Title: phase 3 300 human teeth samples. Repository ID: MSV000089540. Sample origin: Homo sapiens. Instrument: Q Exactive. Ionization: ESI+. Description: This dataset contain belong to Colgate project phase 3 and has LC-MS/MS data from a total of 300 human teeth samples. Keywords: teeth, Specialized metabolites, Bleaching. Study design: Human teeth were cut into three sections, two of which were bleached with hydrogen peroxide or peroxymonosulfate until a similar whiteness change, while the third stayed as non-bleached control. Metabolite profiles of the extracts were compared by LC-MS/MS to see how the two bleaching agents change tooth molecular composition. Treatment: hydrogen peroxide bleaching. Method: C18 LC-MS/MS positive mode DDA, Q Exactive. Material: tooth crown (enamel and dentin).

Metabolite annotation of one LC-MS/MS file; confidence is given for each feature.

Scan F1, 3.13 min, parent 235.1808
58.066;0.076 (C3H8N+ loss of C11H15NO)
70.066;0.051 (C4H8N+ loss of C10H15NO)
88.112;0.275 (C5H14N+ loss of C9H9NO)
120.081;1.000 (C8H10N+ loss of C6H13NO)
121.085;0.055
140.144;0.088 (C9H18N+ loss of C5H5NO)
190.123;0.031
217.134;0.036
218.119;0.057
218.154;0.093 (C14H20NO+ loss of NH3)
235.180;0.227 (C14H23N2O+ (precursor))
Assignment: Likely formula C14H22N2O ([M+H]+, ion C14H23N2O+).

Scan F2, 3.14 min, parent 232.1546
55.055;0.038
57.034;0.068 (C3H5O+ loss of C8H17NO3)
59.050;0.049 (C3H7O+ loss of C8H15NO3)
69.070;0.058 (C5H9+ loss of C6H13NO4)
70.066;0.131
79.055;0.086 (C6H7+ loss of C5H15NO4)
95.085;0.171 (C7H11+ loss of C4H11NO4)
97.065;1.000 (C6H9O+ loss of C5H13NO3)
98.068;0.059
99.044;0.452 (C5H7O2+ loss of C6H15NO2)
101.060;0.161 (C5H9O2+ loss of C6H13NO2)
109.101;0.083 (C8H13+ loss of C3H9NO4)
111.081;0.042 (C7H11O+ loss of C4H11NO3)
113.071;0.044
115.076;0.064 (C6H11O2+ loss of C5H11NO2)
120.081;0.075
123.080;0.163 (C8H11O+ loss of C3H11NO3)
137.096;0.098 (C9H13O+ loss of C2H9NO3)
139.076;0.031
179.107;0.061 (C11H15O2+ loss of 2 H2O + NH3)
186.092;0.079
190.124;0.031
205.134;0.036
214.123;0.040
Assignment: Likely formula C11H18O4 ([M+NH4]+, ion C11H22NO4+).

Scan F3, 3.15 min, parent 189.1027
94.065;0.006 (C6H8N+ loss of C5H5NO)
105.963;0.006
110.060;0.005 (C6H8NO+ loss of C5H5N)
124.076;0.006 (C7H10NO+ loss of C4H3N)
146.097;0.006 (C10H12N+ loss of HNCO)
147.092;0.008 (C9H11N2+ loss of C2H2O)
148.076;0.017 (C9H10NO+ loss of C2H3N)
161.071;0.017 (C9H9N2O+ loss of C2H4)
162.091;0.006 (C10H12NO+ loss of HCN)
173.071;0.009 (C10H9N2O+ loss of CH4)
189.103;1.000 (C11H13N2O+ (precursor))
Assignment: Composition C11H13N2O+; not identified further.

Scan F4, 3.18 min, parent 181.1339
57.070;0.027
70.065;0.029
82.066;0.024
83.061;0.058 (C4H7N2+ loss of C6H10O)
93.070;0.043 (C7H9+ loss of C3H8N2O)
97.076;0.030 (C5H9N2+ loss of C5H8O)
105.034;0.023
107.086;0.041 (C8H11+ loss of C2H6N2O)
111.055;0.031 (C5H7N2O+ loss of C5H10)
111.092;0.022
111.969;0.064
114.092;0.024
121.101;0.155 (C9H13+ loss of CH4N2O)
122.097;0.058 (C8H12N+ loss of C2H5NO)
123.045;0.031
123.081;0.743 (C8H11O+ loss of C2H6N2)
124.112;0.047 (C8H14N+ loss of C2H3NO)
125.072;0.032 (C6H9N2O+ loss of C4H8)
136.112;0.063 (C9H14N+ loss of CH3NO)
138.080;0.023
138.092;0.025
138.128;0.059 (C9H16N+ loss of HNCO)
139.076;0.043
139.087;0.096 (C7H11N2O+ loss of C3H6)
150.092;0.074 (C9H12NO+ loss of CH5N)
153.138;0.037 (C9H17N2+ loss of CO)
163.112;0.065
164.070;0.032
164.107;0.067 (C10H14NO+ loss of NH3)
181.134;1.000 (C10H17N2O+ (precursor))
Assignment: Composition C10H17N2O+; not identified further.

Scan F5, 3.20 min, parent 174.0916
91.054;0.488 (C7H7+ loss of C4H5NO)
92.058;0.017
94.028;0.021 (C5H4NO+ loss of C6H8)
96.045;0.122 (C5H6NO+ loss of C6H6)
126.051;0.015
129.070;0.027 (C10H9+ loss of CH3NO)
131.086;0.021 (C10H11+ loss of HNCO)
146.097;0.051 (C10H12N+ loss of CO)
174.092;1.000 (C11H12NO+ (precursor))
Assignment: Composition C11H12NO+; not identified further.
